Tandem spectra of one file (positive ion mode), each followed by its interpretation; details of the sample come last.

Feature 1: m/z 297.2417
183.1380(100) [C11H19O2+]; 169.1224(52) [C10H17O2+]; 81.0701(42) [C6H9+]; 95.0856(41) [C7H11+]; 109.1012(27) [C8H13+]; 67.0546(25) [C5H7+]; 57.0704(24) [C4H9+]; 279.2315(19) [C18H31O2+ (loss of H2O)]; 123.1168(16) [C9H15+]; 251.2368(16) [C17H31O+ (loss of CH2O2)]; 169.1587(15) [C11H21O+]; 184.1413(13); 69.0702(9) [C5H9+]; 71.0858(9) [C5H11+]; 135.1168(8) [C10H15+]; 121.1012(8) [C9H13+]; 127.1117(8) [C8H15O+]; 83.0857(6) [C6H11+]; 57.0340(6) [C3H5O+]; 93.0700(6) [C7H9+]; 141.1274(6) [C9H17O+]; 170.1257(6); 107.0856(5) [C8H11+]; 153.1275(5) [C10H17O+]; 97.1013(5) [C7H13+]; 71.0131(5) [C3H3O2+]; 280.2347(5); 155.1430(4) [C10H19O+]
Call: Ion formula C18H33O3+; adduct and structure open. Observed at 4.5 min.

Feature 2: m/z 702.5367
89.0598(100) [C4H9O2+]; 133.0859(59) [C6H13O3+]; 57.0704(45) [C4H9+]; 71.0859(43) [C5H11+]; 85.1013(29) [C6H13+]; 177.1122(17) [C8H17O4+]; 87.0442(12) [C4H7O2+]; 117.0910(8) [C6H13O2+]; 73.0651(7) [C4H9O+]; 184.0734(7); 69.0702(6) [C5H9+]; 447.3473(4); 97.1013(4) [C7H13+]; 111.1168(4) [C8H15+]; 99.1168(4); 83.0857(4); 90.0631(4); 131.0703(3); 221.1387(3); 134.0892(3); 113.1324(3); 125.1324(2); 175.0966(2)
Call: Ion C35H76NO12+, likely [M+NH4]+ of C35H72O12; structure open. Likely class: Organooxygen compounds. Observed at 4.5 min.
Ranked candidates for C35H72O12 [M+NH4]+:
- CCCCCCCCCCCCCOCCOCCOCCOCCOCCOCCOCCOCCOCCOCCOCCO: 30%
- CC(C)CCCCCCCCCCOCCOCCOCCOCCOCCOCCOCCOCCOCCOCCOCCO: 8%
- not listed: 62%

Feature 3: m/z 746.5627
89.0598(100) [C4H9O2+]; 133.0859(59) [C6H13O3+]; 71.0859(40) [C5H11+]; 57.0704(39) [C4H9+]; 85.1013(27) [C6H13+]; 177.1122(16) [C8H17O4+]; 87.0442(12) [C4H7O2+]; 117.0910(10) [C6H13O2+]; 73.0651(8) [C4H9O+]; 69.0702(5) [C5H9+]; 111.1169(4); 131.0702(4); 99.1168(4); 90.0630(3); 221.1385(3); 134.0892(3); 83.0856(3); 113.1325(3); 97.1012(3); 175.0968(2)
Call: Ion C37H80NO13+, likely [M+NH4]+ of C37H76O13; structure open. Likely class: Organooxygen compounds. Observed at 4.5 min.
Ranked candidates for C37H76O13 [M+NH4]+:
- CCCCCCCCCCCCCOCCOCCOCCOCCOCCOCCOCCOCCOCCOCCOCCOCCO: 30%
- CC(C)CCCCCCCCCCOCCOCCOCCOCCOCCOCCOCCOCCOCCOCCOCCOCCO: 6%
- not listed: 64%

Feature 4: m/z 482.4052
89.0598(100); 133.0860(62); 71.0859(46) [C5H11+]; 57.0704(43) [C4H9+]; 85.1014(31) [C6H13+]; 283.1748(19) [C12H27O7+]; 177.1122(18); 465.3787(16) [C25H53O7+ (loss of NH3)]; 466.3823(5); 99.1169(4) [C7H15+]; 69.0703(4) [C5H9+]; 111.1169(4) [C8H15+]; 90.0631(4); 134.0893(3); 113.1324(3); 73.0651(3); 195.1229(3); 83.0857(3); 284.1780(3); 87.0441(3); 239.1493(3); 315.2891(3); 271.2628(2); 117.0911(2); 97.1014(2); 72.0892(2); 221.1384(2)
Call: Ion C25H56NO7+, likely [M+NH4]+ of C25H52O7; structure open. Likely class: Organooxygen compounds. Observed at 4.6 min.
Ranked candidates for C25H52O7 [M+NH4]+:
- CCCCCCCCCCCCCOCCOCCOCCOCCOCCOCCO: 30%
- CC(C)CCCCCCCCCCOCCOCCOCCOCCOCCOCCO: 11%
- not listed: 59%

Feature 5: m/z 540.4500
89.0598(100); 133.0860(62); 71.0859(55) [C5H11+]; 57.0704(48) [C4H9+]; 103.0390(37) [C4H7O3+]; 85.1013(37) [C6H13+]; 177.1122(19); 87.0442(12) [C4H7O2+]; 327.2010(12) [C14H31O8+]; 103.0754(8) [C5H11O2+]; 523.4226(8) [C28H59O8+ (loss of NH3)]; 59.0496(5) [C3H7O+]; 73.0651(5) [C4H9O+]; 117.0910(5) [C6H13O2+]; 83.0857(5) [C6H11+]; 69.0703(5) [C5H9+]; 447.3472(5); 131.0703(4) [C6H11O3+]; 147.0651(4) [C6H11O4+]; 99.1169(4) [C7H15+]; 90.0631(4); 134.0893(4); 113.1325(4); 221.1386(4); 147.1015(3); 341.1812(3); 111.1169(3); 97.1013(3)
Call: Ion C28H62NO8+, likely [M+NH4]+ of C28H58O8; structure open. Likely class: Organooxygen compounds. Observed at 4.8 min.
Ranked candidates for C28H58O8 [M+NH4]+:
- CCCCCCCCCCCCCCOCCOCCOCCOCCOCCOCCOCCO: 48%
- not listed: 52%

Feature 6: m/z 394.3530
89.0599(100); 195.1228(65) [C8H19O5+]; 133.0860(45); 71.0859(39) [C5H11+]; 57.0704(36) [C4H9+]; 85.1014(24) [C6H13+]; 377.3267(21) [C21H45O5+ (loss of NH3)]; 177.1123(10); 151.0967(7) [C6H15O4+]; 107.0704(6) [C4H11O3+]; 196.1262(6); 378.3299(5); 90.0631(3); 99.1169(3); 134.0894(3); 113.1326(2)
Call: Ion C21H48NO5+, likely [M+NH4]+ of C21H44O5; structure open. Likely class: Organooxygen compounds. Observed at 4.8 min.
Ranked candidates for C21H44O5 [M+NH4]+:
- 2-[2-[2-(2-tridecoxyethoxy)ethoxy]ethoxy]ethanol, CCCCCCCCCCCCCOCCOCCOCCOCCO: 30%
- 2-[2-[2-[2-(11-methyldodecoxy)ethoxy]ethoxy]ethoxy]ethanol, CC(C)CCCCCCCCCCOCCOCCOCCOCCO: 5%
- not listed: 65%

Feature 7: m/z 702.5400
89.0598(100); 184.0735(73) [C5H15NO4P+]; 133.0860(53); 57.0704(24) [C4H9+]; 71.0859(22) [C5H11+]; 85.1013(16) [C6H13+]; 177.1122(13); 87.0442(10) [C4H7O2+]; 86.0965(7) [C5H12N+]; 73.0651(7) [C4H9O+]; 117.0910(5) [C6H13O2+]; 97.1014(5) [C7H13+]; 134.0893(4); 447.3482(3); 131.0704(3); 90.0631(3); 124.9999(3); 183.2105(3); 99.1169(3); 185.0769(3); 69.0703(3); 95.0857(3); 125.0963(2); 113.1327(2); 227.1280(2); 175.0966(2)
Call: Formula only (level 4): ion C39H77NO7P+; adduct uncertain. Observed at 4.8 min.

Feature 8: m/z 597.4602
89.0598(100) [C4H9O2+]; 133.0860(53) [C6H13O3+]; 255.2319(42) [C16H31O2+]; 71.0859(33) [C5H11+]; 57.0704(31) [C4H9+]; 85.1013(22) [C6H13+]; 177.1123(14) [C8H17O4+]; 103.0390(13) [C4H7O3+]; 87.0443(10) [C4H7O2+]; 73.0651(6) [C4H9O+]; 447.3472(5); 117.0908(5) [C6H13O2+]; 69.0703(5) [C5H9+]; 83.0857(5) [C6H11+]; 97.1013(4); 90.0632(4); 99.0442(3); 111.1168(3); 81.0702(3); 59.0497(3); 99.1171(3); 73.0289(2); 97.0651(2); 95.0855(2); 107.0701(2)
Call: Ion C31H65O10+, likely [M+H]+ of C31H64O10; structure open. Likely class: Organooxygen compounds. Observed at 4.8 min.
Ranked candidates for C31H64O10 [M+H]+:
- CCCCCCCCCCCCCOCCOCCOCCOCCOCCOCCOCCOCCOCCO: 29%
- CC(C)CCCCCCCCCCOCCOCCOCCOCCOCCOCCOCCOCCOCCO: 6%
- CCCCCCCCCCC(C)COCCOCCOCCOCCOCCOCCOCCOCCOCCO: 3%
- not listed: 62%

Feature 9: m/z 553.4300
89.0598(100) [C4H9O2+]; 133.0860(53) [C6H13O3+]; 255.2319(37) [C16H31O2+]; 71.0859(36) [C5H11+]; 57.0704(32) [C4H9+]; 85.1014(22) [C6H13+]; 59.0496(22) [C3H7O+]; 177.1124(13) [C8H17O4+]; 103.0391(13) [C4H7O3+]; 117.0910(10) [C6H13O2+]; 87.0442(9) [C4H7O2+]; 73.0652(5) [C4H9O+]; 447.3488(5); 69.0702(5) [C5H9+]; 97.1013(4) [C7H13+]; 327.2001(4) [C14H31O8+]; 103.0754(4) [C5H11O2+]; 184.0736(4); 99.1171(4); 83.0857(4); 99.0440(4); 57.0340(4); 81.0702(3); 90.0633(3); 95.0857(3); 221.1383(3); 134.0894(3); 131.0705(3)
Call: Ion C29H61O9+, likely [M+H]+ of C29H60O9; structure open. Likely class: Organooxygen compounds. Observed at 4.9 min.
Ranked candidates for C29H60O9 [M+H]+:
- CCCCCCCCCCCCCOCCOCCOCCOCCOCCOCCOCCOCCO: 27%
- CCCCCCC(C)CCCCCOCCOCCOCCOCCOCCOCCOCCOCCO (in silico): 3%
- not listed: 70%

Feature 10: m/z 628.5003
89.0598(100) [C4H9O2+]; 133.0860(58) [C6H13O3+]; 71.0859(39) [C5H11+]; 57.0704(35) [C4H9+]; 85.1013(27) [C6H13+]; 177.1123(18) [C8H17O4+]; 117.0911(7) [C6H13O2+]; 73.0651(7) [C4H9O+]; 87.0442(7) [C4H7O2+]; 447.3469(4); 97.1013(4) [C7H13+]; 83.0857(4) [C6H11+]; 69.0702(4) [C5H9+]; 99.1169(3) [C7H15+]; 90.0631(3); 134.0894(3); 415.2542(3) [C18H39O10+]; 221.1386(3) [C10H21O5+]; 111.1169(3) [C8H15+]; 285.2786(3) [C18H37O2+]; 113.1325(2) [C8H17+]; 329.3048(2) [C20H41O3+]; 131.0703(2) [C6H11O3+]; 197.2263(2) [C14H29+]; 611.4732(2) [C32H67O10+ (loss of NH3)]
Call: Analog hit: Polidocanol | CCCCCCCCCCCCOCCOCCOCCOCCOCCOCCOCCOCCOCCO | [M+NH4]+ | delta +28.0313 | +C2H4. Likely C32H66O10, observed as [M+NH4]+. Likely change: C2H4 more (chain two carbons longer, or two methyls). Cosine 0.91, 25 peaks. Observed at 4.9 min.

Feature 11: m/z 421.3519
89.0598(100); 133.0860(49); 71.0859(28) [C5H11+]; 57.0704(27) [C4H9+]; 85.1013(17) [C6H13+]; 239.1490(13) [C10H23O6+]; 255.2317(12); 195.1228(10) [C8H19O5+]; 177.1122(7); 151.0965(5) [C6H15O4+]; 87.0442(4) [C4H7O2+]; 90.0631(4); 163.0967(3); 107.0705(3); 377.3271(3); 134.0892(3); 69.0703(3); 83.0858(3); 73.0651(3); 103.0390(3); 97.1013(3); 99.1169(3)
Call: Ion C23H49O6+, likely [M+H]+ of C23H48O6; structure open. Likely class: Organooxygen compounds. Observed at 4.9 min.
Ranked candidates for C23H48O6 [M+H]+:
- 2-[2-[2-[2-(2-tridecoxyethoxy)ethoxy]ethoxy]ethoxy]ethanol, CCCCCCCCCCCCCOCCOCCOCCOCCOCCO: 48%
- not listed: 52%

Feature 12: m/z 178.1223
178.1227(100) [C11H16NO+ precursor]; 119.0492(44) [C8H7O+ (loss of C3H9N)]; 58.0656(20) [C3H8N+]; 91.0543(10) [C7H7+ (loss of C4H9NO)]; 120.0525(4); 59.0734(2); 73.0288(2)
Call: Ion formula C11H16NO+; adduct and structure open. Likely class: Benzene and substituted derivatives. Observed at 4.9 min.
Ranked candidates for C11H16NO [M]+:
- (3-formylphenyl)methyl-trimethylazanium, C[N+](C)(C)Cc1cccc(C=O)c1: 34%
- (2-formylphenyl)methyl-trimethylazanium, C[N+](C)(C)Cc1ccccc1C=O: 27%
- trimethyl(phenacyl)azanium, C[N+](C)(C)CC(=O)c1ccccc1: 16%
- (4-formylphenyl)methyl-trimethylazanium, C[N+](C)(C)Cc1ccc(C=O)cc1: 4%
- not listed: 19%

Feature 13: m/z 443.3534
443.3525(100) [C29H47O3+ precursor]; 95.0856(11) [C7H11+]; 81.0701(10) [C6H9+]; 71.0859(8) [C5H11+]; 133.1013(7) [C10H13+]; 69.0703(6) [C5H9+]; 109.1011(6) [C8H13+]; 407.3316(6) [C29H43O+ (loss of 2 H2O)]; 57.0704(6) [C4H9+]; 97.1013(6) [C7H13+]; 83.0856(6) [C6H11+]; 425.3469(5); 85.1014(5); 147.1167(5) [C11H15+]; 285.1850(5); 121.1011(4) [C9H13+]; 107.0855(4) [C8H11+]; 123.1169(4) [C9H15+]; 145.1009(4) [C11H13+]; 201.1270(4) [C14H17O+]; 93.0699(3) [C7H9+]; 173.0960(3) [C12H13O+]; 111.1166(3) [C8H15+]; 239.1798(3); 183.1165(3); 267.1736(3); 135.1171(3) [C10H15+]; 137.1323(3)
Call: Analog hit: cholestan-6-oxo-3,5-diol (LMST01010126) | CC(C)CCCC(C)C1CCC2C3CC(=O)C4(O)CC(O)CCC4(C)C3CCC12C | [M+H-H2O]+ | delta +42.0106 | +C2H2O. That gives C29H47O3+. Treat the relationship as a lead only. Observed at 5.0 min.

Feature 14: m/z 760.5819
184.0735(100) [C5H15NO4P+]; 89.0599(15); 86.0966(10) [C5H12N+]; 133.0860(7); 185.0770(4); 125.0000(4) [C2H6O4P+]; 71.0859(4); 57.0704(4); 60.0813(2); 85.1014(2)
Call: [M+H]+ of PC 34:1, C42H82NO8P (rule-based lipid annotation). Sum composition; the individual chains are not resolved. Observed at 5.0 min.

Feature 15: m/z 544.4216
89.0598(100); 133.0860(61); 121.0649(49) [C8H9O+]; 57.0704(40) [C4H9+]; 165.0912(38) [C10H13O2+]; 359.2068(36) [C18H31O7+]; 71.0859(30) [C5H11+]; 85.1014(22) [C6H13+]; 177.1125(17); 333.2786(17); 209.1174(15) [C12H17O3+]; 289.2523(13) [C20H33O+]; 527.3945(9) [C30H55O7+ (loss of NH3)]; 87.0442(8) [C4H7O2+]; 360.2105(8); 147.0806(7) [C10H11O+]; 93.0699(5) [C7H9+]; 271.1541(5) [C14H23O5+]; 149.0966(4); 447.3466(4); 334.2816(4); 134.0894(4); 122.0682(4); 166.0944(4); 163.1124(3); 90.0634(3); 135.0801(3); 528.3970(3)
Call: Ion C30H58NO7+, likely [M+NH4]+ of C30H54O7; structure open. Likely class: Benzene and substituted derivatives. Observed at 5.0 min.

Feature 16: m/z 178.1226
178.1227(100) [C11H16NO+ precursor]; 119.0492(42) [C8H7O+ (loss of C3H9N)]; 58.0656(20) [C3H8N+]; 91.0543(10) [C7H7+ (loss of C4H9NO)]; 120.0526(4); 59.0735(2); 73.0287(2); 105.0337(1); 136.0869(1)
Call: Ion formula C11H16NO+; adduct and structure open. Likely class: Benzene and substituted derivatives. Observed at 5.1 min.
Ranked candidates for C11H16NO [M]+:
- (3-formylphenyl)methyl-trimethylazanium, C[N+](C)(C)Cc1cccc(C=O)c1: 34%
- (2-formylphenyl)methyl-trimethylazanium, C[N+](C)(C)Cc1ccccc1C=O: 27%
- trimethyl(phenacyl)azanium, C[N+](C)(C)CC(=O)c1ccccc1: 16%
- (4-formylphenyl)methyl-trimethylazanium, C[N+](C)(C)Cc1ccc(C=O)cc1: 4%
- not listed: 19%

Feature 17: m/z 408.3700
103.0755(100) [C5H11O2+]; 57.0704(92) [C4H9+]; 59.0497(67) [C3H7O+]; 89.0598(52); 71.0859(45) [C5H11+]; 209.1385(42) [C9H21O5+]; 156.1385(34) [C9H18NO+]; 85.1014(33) [C6H13+]; 133.0860(29); 367.1904(15); 81.0701(14) [C6H9+]; 147.1017(14) [C7H15O3+]; 95.0858(13) [C7H11+]; 195.1231(12) [C8H19O5+]; 109.1012(11) [C8H13+]; 391.3477(10); 83.0857(10) [C6H11+]; 69.0703(8) [C5H9+]; 97.1012(7) [C7H13+]; 142.9386(7); 87.0441(7) [C4H7O2+]; 121.1014(6) [C9H13+]; 177.1121(6); 123.1168(6) [C9H15+]; 135.1169(6) [C10H15+]; 93.0700(5) [C7H9+]; 67.0545(5) [C5H7+]; 100.0760(5)
Call: Ion formula C22H50NO5+; adduct and structure open. Likely class: Organooxygen compounds. Observed at 5.2 min.

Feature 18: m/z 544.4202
207.1018(100) [C12H15O3+]; 95.0492(64) [C6H7O+]; 99.0441(61) [C5H7O2+]; 81.0700(51) [C6H9+]; 109.0649(44) [C7H9O+]; 95.0856(39) [C7H11+]; 339.2905(35) [C21H39O3+]; 233.0763(33); 97.1012(31) [C7H13+]; 245.1386(31) [C12H21O5+]; 267.2682(31) [C18H35O+]; 227.1274(30) [C12H19O4+]; 57.0705(26) [C4H9+]; 125.0960(25) [C8H13O+]; 225.1126(22) [C12H17O4+]; 97.0649(22) [C6H9O+]; 179.1063(22) [C11H15O2+]; 71.0859(22) [C5H11+]; 83.0857(20) [C6H11+]; 161.0958(19) [C11H13O+]; 109.1013(19) [C8H13+]; 107.0856(18) [C8H11+]; 119.0856(17) [C9H11+]; 509.3860(16) [C30H53O6+ (loss of H2O + NH3)]; 69.0702(15) [C5H9+]; 189.1106(15); 123.1170(15) [C9H15+]; 85.1013(14) [C6H13+]
Call: Ion C30H58NO7+, likely [M+NH4]+ of C30H54O7; structure open. Observed at 5.4 min.

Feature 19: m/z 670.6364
60.0449(100) [C2H6NO+]; 282.2788(86) [C18H36NO+]; 264.2684(44) [C18H34N+]; 59.0496(40) [C3H7O+]; 89.0598(34); 652.6223(31) [C41H82NO4+ (loss of H2O)]; 300.2892(25) [C18H38NO2+]; 71.0859(20) [C5H11+]; 57.0704(19) [C4H9+]; 87.0442(16) [C4H7O2+]; 265.2498(15); 133.0860(15); 283.2827(14); 653.6298(14); 81.0701(13) [C6H9+]; 95.0858(13) [C7H11+]; 252.2697(13) [C17H34N+]; 85.1015(12) [C6H13+]; 83.0856(11) [C6H11+]; 634.6130(11) [C41H80NO3+ (loss of 2 H2O)]; 86.0602(10) [C4H8NO+]; 97.1015(9) [C7H13+]; 117.0911(9) [C6H13O2+]; 107.0856(8) [C8H11+]; 69.0703(8) [C5H9+]; 67.0546(8) [C5H7+]; 268.2637(8) [C17H34NO+]; 56.0501(7) [C3H6N+]
Call: Ion C41H84NO5+, likely [M+H]+ of C41H83NO5; structure open. Likely class: Sphingolipids. Observed at 5.4 min.

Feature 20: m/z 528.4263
191.1067(100) [C12H15O2+]; 81.0701(73) [C6H9+]; 209.1174(71) [C12H17O3+]; 163.1120(69) [C11H15O+]; 87.0442(59) [C4H7O2+]; 154.0861(54) [C8H12NO2+]; 101.0599(51) [C5H9O2+]; 353.3059(42) [C22H41O3+]; 60.0449(40); 99.0442(40) [C5H7O2+]; 95.0856(39) [C7H11+]; 528.4278(33) [C30H58NO6+ precursor]; 71.0859(31) [C5H11+]; 95.0491(29) [C6H7O+]; 145.1010(27) [C11H13+]; 109.1014(27) [C8H13+]; 129.0545(27) [C6H9O3+]; 121.1011(27) [C9H13+]; 172.0971(25) [C8H14NO3+]; 173.0962(25) [C12H13O+]; 57.0704(24) [C4H9+]; 293.2111(22); 149.0962(21) [C10H13O+]; 93.0700(20) [C7H9+]; 97.1012(19) [C7H13+]; 447.3470(18) [C28H47O4+ (loss of C2H11NO2)]; 85.1013(17) [C6H13+]; 119.0856(17) [C9H11+]
Call: Tentative composition C30H58NO6+. Observed at 5.5 min.

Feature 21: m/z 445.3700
445.3689(100) [C29H49O3+ precursor]; 291.2683(60) [C20H35O+]; 95.0855(56) [C7H11+]; 69.0703(44) [C5H9+]; 81.0702(43) [C6H9+]; 71.0859(38) [C5H11+]; 427.3573(38) [C29H47O2+ (loss of H2O)]; 109.1012(32) [C8H13+]; 57.0704(30) [C4H9+]; 83.0858(30) [C6H11+]; 145.1010(28) [C11H13+]; 409.3459(25) [C29H45O+ (loss of 2 H2O)]; 401.3412(24) [C27H45O2+ (loss of C2H4O)]; 97.1012(22) [C7H13+]; 85.1014(22) [C6H13+]; 111.1168(19) [C8H15+]; 123.1168(18) [C9H15+]; 119.0857(18) [C9H11+]; 159.1169(18) [C12H15+]; 135.1168(18) [C10H15+]; 269.1887(17); 428.3613(17); 107.0858(17) [C8H11+]; 121.1013(15) [C9H13+]; 147.1169(15) [C11H15+]; 381.3522(14) [C28H45+ (loss of CH2O2 + H2O)]; 173.0963(14) [C12H13O+]; 93.0699(14) [C7H9+]
Call: Ion formula C29H49O3+; adduct and structure open. Likely class: Steroids and steroid derivatives. Observed at 5.6 min.

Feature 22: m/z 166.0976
124.0870(100) [C6H10N3+ (loss of C2H2O)]; 166.0976(61) [C8H12N3O+ precursor]; 84.0446(17) [C4H6NO+ (loss of C4H6N2)]; 125.0822(12); 125.0711(10) [C6H9N2O+ (loss of C2H3N)]; 125.0905(7); 149.0713(6) [C8H9N2O+ (loss of NH3)]; 148.0869(6) [C8H10N3+ (loss of H2O)]; 126.0662(5) [C5H8N3O+ (loss of C3H4)]; 83.0606(4) [C4H7N2+ (loss of C4H5NO)]; 85.0398(4); 150.0658(3); 107.0605(2)
Call: Ion C8H12N3O+, likely [M+H]+ of C8H11N3O; structure open. Observed at 5.7 min.
Ranked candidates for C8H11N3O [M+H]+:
- N-(2,5-dimethylpyrimidin-4-yl)acetamide, CC(=O)Nc1nc(C)ncc1C (in silico): 9%
- CC(=O)Nc1cnc(C)nc1C (in silico): 4%
- CC(=O)Nc1nc(C)cnc1C (in silico): 4%
- not listed: 83%

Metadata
Organism: Homo sapiens
Acquired on: Q Exactive
Method: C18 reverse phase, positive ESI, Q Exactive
Time: day 3
Extract: ethanol-water (9:1)
Material: feces
Keywords: SEED, untargeted metabolomics, fecal
